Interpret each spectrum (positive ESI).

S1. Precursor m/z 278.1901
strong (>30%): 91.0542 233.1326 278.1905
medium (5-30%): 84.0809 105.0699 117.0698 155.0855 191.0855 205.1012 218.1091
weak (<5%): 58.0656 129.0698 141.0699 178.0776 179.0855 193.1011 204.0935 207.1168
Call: Level 2: Amitriptyline | C20H23N | [M+H]+ | CN(C)CCC=C1c2ccccc2CCc2ccccc21. Compound class: Benzenoids > Dibenzocycloheptenes. Elutes at 3.8 min.
Assigned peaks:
  58.0656 C3H8N+ dimethyliminium
  84.0809 C5H10N+ loss of C15H14
  91.0542 C7H7+ benzyl/tropylium
  105.0699 C8H9+ loss of C12H15N
  117.0698 C9H9+ loss of C11H15N
  129.0698 C10H9+ loss of C10H15N
  141.0699 C11H9+ loss of C9H15N
  155.0855 C12H11+ loss of C8H13N
  179.0855 C14H11+ loss of C6H13N
  191.0855 C15H11+ loss of C5H13N
  193.1011 C15H13+ loss of C5H11N
  205.1012 C16H13+ (*C=C1c2ccccc2CCc2ccccc21)
  207.1168 C16H15+ (*C=C1c2ccccc2CCc2ccccc21)
  218.1091 C17H14+•
  233.1326 C18H17+ loss of C2H7N
  278.1905 precursor

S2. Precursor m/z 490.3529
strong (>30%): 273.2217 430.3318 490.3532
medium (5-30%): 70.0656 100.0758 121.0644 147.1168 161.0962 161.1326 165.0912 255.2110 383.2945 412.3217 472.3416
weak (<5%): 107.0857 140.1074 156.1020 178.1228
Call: The ion is C29H48NO5+. Class: Steroids and steroid derivatives. Confidence 0.99. Elutes at 3.8 min.
Assigned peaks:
  70.0656 C4H8N+
  100.0758 C5H10NO+
  107.0857 C8H11+
  121.0644 C8H9O+
  147.1168 C11H15+
  156.1020 C8H14NO2+
  161.0962 C11H13O+
  161.1326 C12H17+
  165.0912 C10H13O2+
  178.1228 C11H16NO+
  255.2110 C19H27+
  273.2217 C19H29O+
  383.2945 C26H39O2+ loss of C3H9NO3
  412.3217 C27H42NO2+ loss of C2H6O3
  430.3318 C27H44NO3+ loss of C2H4O2
  472.3416 C29H46NO4+ loss of H2O
  490.3532 precursor

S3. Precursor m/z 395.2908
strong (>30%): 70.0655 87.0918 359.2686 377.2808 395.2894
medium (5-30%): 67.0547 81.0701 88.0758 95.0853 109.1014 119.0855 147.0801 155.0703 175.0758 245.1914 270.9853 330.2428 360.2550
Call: The ion is C22H39N2O4+. Confidence 0.99. Elutes at 3.9 min.
Assigned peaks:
  67.0547 C5H7+
  70.0655 C4H8N+
  81.0701 C6H9+
  87.0918 C4H11N2+
  88.0758 C4H10NO+
  95.0853 C7H11+
  109.1014 C8H13+
  119.0855 C9H11+
  147.0801 C10H11O+
  155.0703 C8H11O3+
  175.0758 C11H11O2+
  330.2428 C21H32NO2+ loss of CH7NO2
  359.2686 C22H35N2O2+ loss of 2 H2O
  377.2808 C22H37N2O3+ loss of H2O
  395.2894 precursor

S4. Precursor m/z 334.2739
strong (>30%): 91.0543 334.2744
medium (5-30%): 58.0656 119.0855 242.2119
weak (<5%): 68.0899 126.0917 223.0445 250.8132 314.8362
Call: Likely formula C21H36NO2 ([M]+, ion C21H36NO2+). Confidence 0.81. Elutes at 3.9 min.
Structure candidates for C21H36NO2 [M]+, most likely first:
  C[N+](C)(CCCCCCCCCCCC(=O)O)Cc1ccccc1 (in silico) (0.12)
  CCc1ccc(C[N+](C)(C)CCCCCCCCCC(=O)O)cc1 (in silico) (0.04)
  none of these (0.84)
Assigned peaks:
  58.0656 C3H8N+
  91.0543 C7H7+
  119.0855 C9H11+
  126.0917 C7H12NO+
  242.2119 C14H28NO2+ loss of C7H8
  334.2744 precursor

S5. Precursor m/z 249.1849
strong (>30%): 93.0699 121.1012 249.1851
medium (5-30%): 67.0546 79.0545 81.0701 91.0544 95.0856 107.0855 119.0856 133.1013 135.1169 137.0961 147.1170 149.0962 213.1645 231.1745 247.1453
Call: The ion is C16H25O2+. Confidence 1.00. Elutes at 3.9 min.
Assigned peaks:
  67.0546 C5H7+ loss of C11H18O2
  79.0545 C6H7+ loss of C10H18O2
  81.0701 C6H9+ loss of C10H16O2
  91.0544 C7H7+ loss of C9H18O2
  93.0699 C7H9+ loss of C9H16O2
  95.0856 C7H11+ loss of C9H14O2
  107.0855 C8H11+ loss of C8H14O2
  119.0856 C9H11+ loss of C7H14O2
  121.1012 C9H13+ loss of C7H12O2
  133.1013 C10H13+ loss of C6H12O2
  135.1169 C10H15+ loss of C6H10O2
  137.0961 C9H13O+ loss of C7H12O
  147.1170 C11H15+ loss of C5H10O2
  149.0962 C10H13O+ loss of C6H12O
  213.1645 C16H21+ loss of 2 H2O
  231.1745 C16H23O+ loss of H2O
  249.1851 precursor

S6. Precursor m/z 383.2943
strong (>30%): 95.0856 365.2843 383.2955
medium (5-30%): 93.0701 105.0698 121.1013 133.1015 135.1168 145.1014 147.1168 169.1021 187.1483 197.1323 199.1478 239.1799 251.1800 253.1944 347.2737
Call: The ion is C26H39O2+. Class: Steroids and steroid derivatives. Confidence 0.99. Elutes at 3.9 min.
Structure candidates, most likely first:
  CC(=O)CCCC(C)C1CCC2C3=CC=C4CC(O)CC(O)C4(C)C3CCC21C as [M+H-H2O]+ (0.11)
  CC(C=CC(C)C1CC(O)C2=C3CC(O)C4CC(O)CCC4(C)C3CCC21C)CO as [M+H-2H2O]+ (0.03)
  none of these (0.86)
Assigned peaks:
  93.0701 C7H9+
  95.0856 C7H11+
  105.0698 C8H9+
  121.1013 C9H13+
  133.1015 C10H13+
  135.1168 C10H15+
  145.1014 C11H13+
  147.1168 C11H15+
  169.1021 C13H13+
  187.1483 C14H19+ loss of C12H20O2
  197.1323 C15H17+ loss of C11H22O2
  199.1478 C15H19+ loss of C11H20O2
  239.1799 C18H23+ loss of C8H16O2
  251.1800 C19H23+ loss of C7H16O2
  253.1944 C19H25+ loss of C7H14O2
  347.2737 C26H35+ loss of 2 H2O
  365.2843 C26H37O+ loss of H2O
  383.2955 precursor

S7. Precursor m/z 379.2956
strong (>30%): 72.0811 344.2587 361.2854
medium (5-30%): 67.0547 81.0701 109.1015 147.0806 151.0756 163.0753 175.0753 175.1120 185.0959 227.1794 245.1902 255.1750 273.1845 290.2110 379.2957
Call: Likely formula C22H38N2O3 ([M+H]+, ion C22H39N2O3+). Confidence 0.88. Elutes at 3.9 min.
Assigned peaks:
  67.0547 C5H7+
  72.0811 C4H10N+
  81.0701 C6H9+
  109.1015 C8H13+
  147.0806 C10H11O+
  151.0756 C9H11O2+
  163.0753 C10H11O2+
  175.0753 C11H11O2+
  175.1120 C12H15O+
  185.0959 C13H13O+ loss of C9H26N2O2
  245.1902 C17H25O+ loss of C5H14N2O2
  290.2110 C18H28NO2+ loss of C4H11NO
  344.2587 C22H34NO2+ loss of H2O + NH3
  361.2854 C22H37N2O2+ loss of H2O
  379.2957 precursor

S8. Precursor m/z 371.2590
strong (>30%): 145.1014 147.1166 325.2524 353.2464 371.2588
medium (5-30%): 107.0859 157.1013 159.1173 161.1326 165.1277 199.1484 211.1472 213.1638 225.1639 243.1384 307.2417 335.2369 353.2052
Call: The ion is C24H35O3+. Class: Steroids and steroid derivatives. Confidence 1.00. Elutes at 4.0 min.
Structure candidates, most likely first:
  3,12-Diketocholanic acid, CC(CCC(=O)O)C1CCC2C3CCC4CC(=O)CCC4(C)C3CC(=O)C12C as [M+H-H2O]+ (0.21)
  3-alpha-7-beta-12-keto, CC(CCC(=O)O)C1CCC2C3C(O)CC4CC(O)CCC4(C)C3CC(=O)C12C as [M+H-2H2O]+ (0.03)
  none of these (0.76)
Assigned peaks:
  107.0859 C8H11+
  145.1014 C11H13+
  147.1166 C11H15+
  157.1013 C12H13+
  159.1173 C12H15+
  161.1326 C12H17+
  165.1277 C11H17O+
  199.1484 C15H19+ loss of C9H16O3
  211.1472 C16H19+ loss of C8H16O3
  213.1638 C16H21+ loss of C8H14O3
  225.1639 C17H21+ loss of C7H14O3
  243.1384 C16H19O2+ loss of C8H16O
  307.2417 C23H31+ loss of CH2O2 + H2O
  325.2524 C23H33O+ loss of CH2O2
  335.2369 C24H31O+ loss of 2 H2O
  371.2588 precursor

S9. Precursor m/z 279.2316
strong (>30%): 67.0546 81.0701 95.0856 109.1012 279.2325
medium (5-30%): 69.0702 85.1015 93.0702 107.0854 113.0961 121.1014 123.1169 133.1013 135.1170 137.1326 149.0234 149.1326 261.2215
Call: The ion is C18H31O2+. Class: Fatty Acyls. Confidence 1.00. Elutes at 4.0 min.
Assigned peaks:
  67.0546 C5H7+
  69.0702 C5H9+
  81.0701 C6H9+ loss of C12H22O2
  85.1015 C6H13+ loss of C12H18O2
  93.0702 C7H9+ loss of C11H22O2
  95.0856 C7H11+ loss of C11H20O2
  107.0854 C8H11+ loss of C10H20O2
  109.1012 C8H13+ loss of C10H18O2
  113.0961 C7H13O+ loss of C11H18O
  121.1014 C9H13+ loss of C9H18O2
  123.1169 C9H15+ loss of C9H16O2
  133.1013 C10H13+ loss of C8H18O2
  135.1170 C10H15+ loss of C8H16O2
  137.1326 C10H17+ loss of C8H14O2
  149.1326 C11H17+ loss of C7H14O2
  261.2215 C18H29O+ loss of H2O
  279.2325 precursor

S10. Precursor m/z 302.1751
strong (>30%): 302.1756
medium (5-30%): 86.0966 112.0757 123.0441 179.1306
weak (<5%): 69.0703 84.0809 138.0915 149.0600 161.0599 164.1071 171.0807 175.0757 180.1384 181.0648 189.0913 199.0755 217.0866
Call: Likely formula C18H23NO3 ([M+H]+, ion C18H24NO3+). Confidence 0.95. Elutes at 4.0 min.
Structure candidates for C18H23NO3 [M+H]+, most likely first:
  O=C(C=CC=CCCc1ccc(O)c(O)c1)N1CCCCC1 (in silico) (0.19)
  none of these (0.81)
Assigned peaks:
  69.0703 C5H9+
  84.0809 C5H10N+
  86.0966 C5H12N+
  112.0757 C6H10NO+ loss of C12H14O2
  123.0441 C7H7O2+ loss of C11H17NO
  138.0915 C8H12NO+ loss of C10H12O2
  149.0600 C9H9O2+ loss of C9H15NO
  161.0599 C10H9O2+ loss of C8H15NO
  164.1071 C10H14NO+ loss of C8H10O2
  171.0807 C12H11O+ loss of C6H13NO2
  175.0757 C11H11O2+ loss of C7H13NO
  179.1306 C11H17NO+•
  180.1384 C11H18NO+ loss of C7H6O2
  189.0913 C12H13O2+ loss of C6H11NO
  199.0755 C13H11O2+ loss of C5H13NO
  217.0866 C13H13O3+ loss of C5H11N
  302.1756 precursor

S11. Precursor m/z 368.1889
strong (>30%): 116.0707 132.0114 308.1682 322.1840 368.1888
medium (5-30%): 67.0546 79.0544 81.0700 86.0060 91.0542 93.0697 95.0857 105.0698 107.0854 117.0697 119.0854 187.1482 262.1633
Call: Likely formula C19H29NO4S ([M+H]+, ion C19H30NO4S+). Confidence 0.91. Elutes at 4.0 min.
Assigned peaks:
  67.0546 C5H7+
  79.0544 C6H7+
  81.0700 C6H9+
  86.0060 C3H4NS+
  91.0542 C7H7+
  93.0697 C7H9+
  95.0857 C7H11+
  105.0698 C8H9+
  107.0854 C8H11+
  116.0707 C5H10NO2+
  117.0697 C9H9+
  119.0854 C9H11+
  132.0114 C4H6NO2S+
  187.1482 C14H19+ loss of C5H11NO4S
  262.1633 C16H24NS+ loss of C3H6O4
  308.1682 C17H26NO2S+ loss of C2H4O2
  322.1840 C18H28NO2S+ loss of CH2O2
  368.1888 precursor

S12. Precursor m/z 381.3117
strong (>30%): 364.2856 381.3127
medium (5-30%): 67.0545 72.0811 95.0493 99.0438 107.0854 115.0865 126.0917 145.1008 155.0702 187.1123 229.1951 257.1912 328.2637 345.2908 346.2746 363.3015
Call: Ion formula probably C22H41N2O3+. Confidence 0.66. Elutes at 4.0 min.
Assigned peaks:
  67.0545 C5H7+
  72.0811 C4H10N+
  95.0493 C6H7O+
  99.0438 C5H7O2+
  107.0854 C8H11+
  115.0865 C5H11N2O+
  126.0917 C7H12NO+
  145.1008 C11H13+
  155.0702 C8H11O3+
  187.1123 C13H15O+ loss of C9H26N2O2
  328.2637 C22H34NO+ loss of 2 H2O + NH3
  345.2908 C22H37N2O+ loss of 2 H2O
  346.2746 C22H36NO2+ loss of H2O + NH3
  363.3015 C22H39N2O2+ loss of H2O
  364.2856 C22H38NO3+ loss of NH3
  381.3127 precursor

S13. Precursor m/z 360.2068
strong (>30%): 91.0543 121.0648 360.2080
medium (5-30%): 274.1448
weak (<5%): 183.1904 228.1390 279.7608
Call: C23H26N3O+ fits the precursor and fragments; [M+H]+ of C23H25N3O. Structure not assigned. Elutes at 4.0 min.
Assigned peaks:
  91.0543 C7H7+
  121.0648 C8H9O+
  228.1390 C15H18NO+ loss of C8H8N2
  360.2080 precursor

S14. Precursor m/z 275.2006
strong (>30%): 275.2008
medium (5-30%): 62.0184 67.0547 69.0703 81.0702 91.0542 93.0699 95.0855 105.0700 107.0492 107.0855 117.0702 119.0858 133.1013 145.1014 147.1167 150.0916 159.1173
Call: The ion is C18H27O2+. Class: Fatty Acyls. Confidence 1.00. Elutes at 4.1 min.
Assigned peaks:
  67.0547 C5H7+
  69.0703 C5H9+
  81.0702 C6H9+ loss of C12H18O2
  91.0542 C7H7+ loss of C11H20O2
  93.0699 C7H9+ loss of C11H18O2
  95.0855 C7H11+ loss of C11H16O2
  105.0700 C8H9+ loss of C10H18O2
  107.0492 C7H7O+ loss of C11H20O
  107.0855 C8H11+ loss of C10H16O2
  117.0702 C9H9+ loss of C9H18O2
  119.0858 C9H11+ loss of C9H16O2
  133.1013 C10H13+ loss of C8H14O2
  145.1014 C11H13+ loss of C7H14O2
  147.1167 C11H15+ loss of C7H12O2
  159.1173 C12H15+ loss of C6H12O2
  275.2008 precursor

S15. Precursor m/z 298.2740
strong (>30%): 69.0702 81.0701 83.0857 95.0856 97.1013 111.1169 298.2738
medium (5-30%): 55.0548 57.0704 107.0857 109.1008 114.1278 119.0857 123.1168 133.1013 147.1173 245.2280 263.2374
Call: The ion is C18H36NO2+. Confidence 1.00. Elutes at 4.1 min.
Assigned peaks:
  55.0548 C4H7+
  57.0704 C4H9+
  69.0702 C5H9+
  81.0701 C6H9+
  83.0857 C6H11+
  95.0856 C7H11+
  97.1013 C7H13+
  107.0857 C8H11+ loss of C10H25NO2
  109.1008 C8H13+ loss of C10H23NO2
  111.1169 C8H15+ loss of C10H21NO2
  114.1278 C7H16N+ loss of C11H20O2
  119.0857 C9H11+ loss of C9H25NO2
  123.1168 C9H15+ loss of C9H21NO2
  133.1013 C10H13+ loss of C8H23NO2
  147.1173 C11H15+ loss of C7H21NO2
  263.2374 C18H31O+ loss of H2O + NH3
  298.2738 precursor

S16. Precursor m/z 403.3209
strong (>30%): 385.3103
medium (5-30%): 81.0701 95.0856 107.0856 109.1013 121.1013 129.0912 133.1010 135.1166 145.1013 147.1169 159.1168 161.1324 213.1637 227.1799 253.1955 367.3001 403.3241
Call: The ion is C26H43O3+. Confidence 1.00. Elutes at 4.1 min.
Assigned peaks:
  81.0701 C6H9+
  95.0856 C7H11+
  107.0856 C8H11+
  109.1013 C8H13+
  121.1013 C9H13+
  129.0912 C7H13O2+
  133.1010 C10H13+
  135.1166 C10H15+
  145.1013 C11H13+
  147.1169 C11H15+
  159.1168 C12H15+
  161.1324 C12H17+
  213.1637 C16H21+ loss of C10H22O3
  227.1799 C17H23+ loss of C9H20O3
  367.3001 C26H39O+ loss of 2 H2O
  385.3103 C26H41O2+ loss of H2O
  403.3241 precursor

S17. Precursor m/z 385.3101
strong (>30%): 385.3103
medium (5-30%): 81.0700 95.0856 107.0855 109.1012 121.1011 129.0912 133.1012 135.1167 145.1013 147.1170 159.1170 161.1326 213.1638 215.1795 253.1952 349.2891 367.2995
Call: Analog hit: 24-oxocholesterol (LMST01010133) | CC(C)C(=O)CCC(C)C1CCC2C3CC=C4CC(O)CCC4(C)C3CCC12C | [M+H-H2O]+ | delta +1.9793 | +O -CH2. That gives C26H41O2+. The scaffold is a hypothesis. Co-elutes with S16, which gives this ion as a fragment: possibly formed in the source. Elutes at 4.1 min.
Assigned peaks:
  81.0700 C6H9+
  95.0856 C7H11+
  107.0855 C8H11+
  109.1012 C8H13+
  121.1011 C9H13+
  129.0912 C7H13O2+
  133.1012 C10H13+
  135.1167 C10H15+
  145.1013 C11H13+
  147.1170 C11H15+
  159.1170 C12H15+
  161.1326 C12H17+
  213.1638 C16H21+ loss of C10H20O2
  215.1795 C16H23+ loss of C10H18O2
  253.1952 C19H25+ loss of C7H16O2
  367.2995 C26H39O+ loss of H2O
  385.3103 precursor

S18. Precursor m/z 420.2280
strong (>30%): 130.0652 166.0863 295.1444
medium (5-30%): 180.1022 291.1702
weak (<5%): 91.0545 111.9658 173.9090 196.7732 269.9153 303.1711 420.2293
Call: Ion formula probably C25H30N3O3+. Confidence 0.61. Elutes at 4.2 min.
Assigned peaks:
  130.0652 C9H8N+
  166.0863 C9H12NO2+
  180.1022 C10H14NO2+
  291.1702 C16H23N2O3+ loss of C9H7N
  295.1444 C18H19N2O2+ loss of C7H11NO
  420.2293 precursor

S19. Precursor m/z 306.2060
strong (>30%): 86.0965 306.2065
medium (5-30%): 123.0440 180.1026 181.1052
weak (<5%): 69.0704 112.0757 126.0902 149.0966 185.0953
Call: Likely formula C18H27NO3 ([M+H]+, ion C18H28NO3+). Class: Piperidines. Confidence 0.95. Elutes at 4.2 min.
Structure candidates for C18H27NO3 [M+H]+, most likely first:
  O=C(CCCCCCc1ccc(O)c(O)c1)N1CCCCC1 (in silico) (0.23)
  none of these (0.77)
Assigned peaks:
  86.0965 C5H12N+
  112.0757 C6H10NO+ loss of C12H18O2
  123.0440 C7H7O2+ loss of C11H21NO
  149.0966 C10H13O+ loss of C8H15NO2
  180.1026 C10H14NO2+ loss of C8H14O
  306.2065 precursor

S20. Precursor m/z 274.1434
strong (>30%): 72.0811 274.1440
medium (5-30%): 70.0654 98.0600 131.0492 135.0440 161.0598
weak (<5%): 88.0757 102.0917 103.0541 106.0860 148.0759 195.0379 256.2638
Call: The ion is C16H20NO3+. Class: Benzodioxoles. Confidence 0.99. Elutes at 4.2 min.
Structure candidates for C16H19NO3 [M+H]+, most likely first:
  5-(1,3-benzodioxol-5-yl)-1-pyrrolidin-1-ylpent-4-en-1-one, O=C(CCC=Cc1ccc2c(c1)OCO2)N1CCCC1 (in silico) (0.13)
  none of these (0.87)
Assigned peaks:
  70.0654 C4H8N+
  72.0811 C4H10N+
  98.0600 C5H8NO+ loss of C11H12O2
  131.0492 C9H7O+ loss of C7H13NO2
  135.0440 C8H7O2+ loss of C8H13NO
  161.0598 C10H9O2+ loss of C6H11NO
  274.1440 precursor

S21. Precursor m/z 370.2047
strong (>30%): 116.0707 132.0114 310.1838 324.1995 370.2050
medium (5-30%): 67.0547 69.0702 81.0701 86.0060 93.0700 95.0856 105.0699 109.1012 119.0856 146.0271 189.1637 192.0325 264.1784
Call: Likely formula C19H31NO4S ([M+H]+, ion C19H32NO4S+). Class: Carboxylic acids and derivatives. Confidence 0.88. Elutes at 4.2 min.
Assigned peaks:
  67.0547 C5H7+
  69.0702 C5H9+
  81.0701 C6H9+
  86.0060 C3H4NS+
  93.0700 C7H9+
  95.0856 C7H11+
  105.0699 C8H9+
  109.1012 C8H13+
  116.0707 C5H10NO2+
  119.0856 C9H11+
  132.0114 C4H6NO2S+
  146.0271 C5H8NO2S+
  189.1637 C14H21+ loss of C5H11NO4S
  192.0325 C6H10NO4S+ loss of C13H22
  264.1784 C16H26NS+ loss of C3H6O4
  310.1838 C17H28NO2S+ loss of C2H4O2
  324.1995 C18H30NO2S+ loss of CH2O2
  370.2050 precursor

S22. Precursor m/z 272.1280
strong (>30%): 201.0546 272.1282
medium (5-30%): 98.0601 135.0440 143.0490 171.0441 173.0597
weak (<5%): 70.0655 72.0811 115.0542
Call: Level 3: C16H17NO3 | [M+H]+ | Piperyline or isomer | O=C(C=CC=Cc1ccc2c(c1)OCO2)N1CCCC1. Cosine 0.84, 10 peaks. Elutes at 4.2 min.
Assigned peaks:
  98.0601 C5H8NO+ loss of C11H10O2
  115.0542 C9H7+ loss of C7H11NO3
  135.0440 C8H7O2+ loss of C8H11NO
  143.0490 C10H7O+ loss of C6H11NO2
  171.0441 C11H7O2+ loss of C5H11NO
  173.0597 C11H9O2+ loss of C5H9NO
  201.0546 C12H9O3+ loss of C4H9N
  272.1282 precursor

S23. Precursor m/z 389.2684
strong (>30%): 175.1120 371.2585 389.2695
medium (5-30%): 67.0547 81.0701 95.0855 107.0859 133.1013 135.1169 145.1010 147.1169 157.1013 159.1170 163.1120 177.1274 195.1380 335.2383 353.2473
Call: The ion is C24H37O4+. Class: Steroids and steroid derivatives. Confidence 1.00. Elutes at 4.2 min.
Structure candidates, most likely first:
  3beta-Hydroxy-7-oxochol-5-en-24-oic Acid, CC(CCC(=O)O)C1CCC2C3C(=O)C=C4CC(O)CCC4(C)C3CCC12C as [M+H]+ (0.30)
  3beta-Hydroxy-11-oxo-5beta-chol-8-en-24-oic Acid, CC(CCC(=O)O)C1CCC2C3=C(C(=O)CC21C)C1(C)CCC(O)CC1CC3 as [M+H]+ (0.08)
  CC(CCC(=O)O)C1CCC2C3C(=O)C(O)C4CC(O)CCC4(C)C3CCC12C as [M+H-H2O]+ (0.04)
  CC(CCC(=O)O)C1CCC2C3=CC(=O)C4CC(O)CCC4(C)C3CCC21C as [M+H]+ (in silico) (0.04)
  none of these (0.54)
Assigned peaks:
  67.0547 C5H7+
  81.0701 C6H9+
  95.0855 C7H11+
  107.0859 C8H11+
  133.1013 C10H13+
  135.1169 C10H15+
  145.1010 C11H13+
  147.1169 C11H15+
  157.1013 C12H13+
  159.1170 C12H15+
  163.1120 C11H15O+
  175.1120 C12H15O+
  177.1274 C12H17O+
  195.1380 C12H19O2+ loss of C12H18O2
  353.2473 C24H33O2+ loss of 2 H2O
  371.2585 C24H35O3+ loss of H2O
  389.2695 precursor

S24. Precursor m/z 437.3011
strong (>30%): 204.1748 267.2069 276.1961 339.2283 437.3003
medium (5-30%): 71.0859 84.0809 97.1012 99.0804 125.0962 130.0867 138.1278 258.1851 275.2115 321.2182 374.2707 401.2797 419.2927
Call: The ion is C24H41N2O5+. Confidence 0.93. Elutes at 4.2 min.
Assigned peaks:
  71.0859 C5H11+
  84.0809 C5H10N+
  97.1012 C7H13+
  99.0804 C6H11O+
  125.0962 C8H13O+
  130.0867 C6H12NO2+
  138.1278 C9H16N+
  204.1748 C14H22N+
  258.1851 C17H24NO+ loss of C7H17NO4
  267.2069 C15H27N2O2+ loss of C9H14O3
  275.2115 C17H27N2O+ loss of C7H14O4
  276.1961 C17H26NO2+ loss of C7H15NO3
  321.2182 C18H29N2O3+ loss of C6H12O2
  339.2283 C18H31N2O4+ loss of C6H10O
  401.2797 C24H37N2O3+ loss of 2 H2O
  437.3003 precursor

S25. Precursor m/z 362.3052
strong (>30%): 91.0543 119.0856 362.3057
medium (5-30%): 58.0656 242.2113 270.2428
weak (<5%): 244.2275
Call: The ion is C23H40NO2+. Confidence 1.00. Elutes at 4.3 min.
Assigned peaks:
  58.0656 C3H8N+
  91.0543 C7H7+
  119.0856 C9H11+
  242.2113 C14H28NO2+ loss of C9H12
  244.2275 C14H30NO2+ loss of C9H10
  270.2428 C16H32NO2+ loss of C7H8
  362.3057 precursor

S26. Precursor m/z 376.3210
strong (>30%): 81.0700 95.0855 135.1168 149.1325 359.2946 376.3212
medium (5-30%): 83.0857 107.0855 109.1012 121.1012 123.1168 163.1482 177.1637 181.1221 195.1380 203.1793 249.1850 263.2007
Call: The ion is C24H42NO2+. Class: Steroids and steroid derivatives. Confidence 1.00. Elutes at 4.3 min.
Assigned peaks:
  81.0700 C6H9+
  83.0857 C6H11+
  95.0855 C7H11+
  107.0855 C8H11+
  109.1012 C8H13+
  121.1012 C9H13+
  123.1168 C9H15+
  135.1168 C10H15+
  149.1325 C11H17+
  163.1482 C12H19+
  177.1637 C13H21+ loss of C11H21NO2
  181.1221 C11H17O2+ loss of C13H25N
  195.1380 C12H19O2+ loss of C12H23N
  203.1793 C15H23+ loss of C9H19NO2
  249.1850 C16H25O2+ loss of C8H17N
  263.2007 C17H27O2+ loss of C7H15N
  359.2946 C24H39O2+ loss of NH3
  376.3212 precursor

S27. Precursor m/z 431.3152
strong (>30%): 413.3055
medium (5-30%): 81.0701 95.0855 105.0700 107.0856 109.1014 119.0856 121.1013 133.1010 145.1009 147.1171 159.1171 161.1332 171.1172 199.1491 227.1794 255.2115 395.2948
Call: The ion is C27H43O4+. Confidence 1.00. Elutes at 4.3 min.
Assigned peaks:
  81.0701 C6H9+
  95.0855 C7H11+
  105.0700 C8H9+
  107.0856 C8H11+
  109.1014 C8H13+
  119.0856 C9H11+
  121.1013 C9H13+
  133.1010 C10H13+
  145.1009 C11H13+
  147.1171 C11H15+
  159.1171 C12H15+
  161.1332 C12H17+
  171.1172 C13H15+
  199.1491 C15H19+
  227.1794 C17H23+
  255.2115 C19H27+ loss of C8H16O4
  395.2948 C27H39O2+ loss of 2 H2O
  413.3055 C27H41O3+ loss of H2O

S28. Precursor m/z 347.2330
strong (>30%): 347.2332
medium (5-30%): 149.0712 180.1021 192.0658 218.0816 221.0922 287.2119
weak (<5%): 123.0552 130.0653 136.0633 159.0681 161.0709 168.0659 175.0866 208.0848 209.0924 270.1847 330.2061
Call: Likely formula C20H30N2O3 ([M+H]+, ion C20H31N2O3+). Confidence 0.88. Elutes at 4.3 min.
Assigned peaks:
  123.0552 C6H7N2O+
  130.0653 C9H8N+
  149.0712 C8H9N2O+ loss of C12H22O2
  159.0681 C10H9NO+•
  161.0709 C9H9N2O+ loss of C11H22O2
  168.0659 C8H10NO3+ loss of C12H21N
  175.0866 C10H11N2O+ loss of C10H20O2
  180.1021 C10H14NO2+ loss of C10H17NO
  192.0658 C10H10NO3+ loss of C10H21N
  209.0924 C10H13N2O3+ loss of C10H18
  218.0816 C12H12NO3+ loss of C8H19N
  221.0922 C11H13N2O3+ loss of C9H18
  270.1847 C18H24NO+ loss of C2H7NO2
  287.2119 C18H27N2O+ loss of C2H4O2
  330.2061 C20H28NO3+ loss of NH3
  347.2332 precursor

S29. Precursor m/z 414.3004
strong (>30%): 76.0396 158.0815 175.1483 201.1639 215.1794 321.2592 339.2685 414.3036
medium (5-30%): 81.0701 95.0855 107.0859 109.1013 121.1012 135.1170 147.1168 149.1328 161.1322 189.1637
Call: [M+H-2H2O]+, C26H43NO5, CC(CCC(=O)NCC(=O)O)C1CCC2C3C(O)CC4CC(O)CCC4(C)C3CCC12C, Glycoursodeoxycholic acid [level 2] The isomer glycodeoxycholic acid (CC(CCC(=O)NCC(=O)O)C1CCC2C3CCC4CC(O)CCC4(C)C3CC(O)C12C) fits about as well. Elutes at 4.3 min.
Assigned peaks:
  76.0396 C2H6NO2+
  81.0701 C6H9+
  95.0855 C7H11+
  107.0859 C8H11+
  109.1013 C8H13+
  121.1012 C9H13+
  135.1170 C10H15+
  147.1168 C11H15+
  149.1328 C11H17+
  158.0815 C7H12NO3+
  161.1322 C12H17+
  175.1483 C13H19+
  189.1637 C14H21+
  201.1639 C15H21+
  215.1794 C16H23+ loss of C10H17NO3
  339.2685 C24H35O+ loss of C2H5NO2
  414.3036 precursor

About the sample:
Source: Homo sapiens
Acquired on: Q Exactive
Treatment: Rox diet
Time: 14 days before diet
Material: feces
Clinical group: rheumatoid arthritis
Title: Pilot Data - Human Rheumatoid arthritis
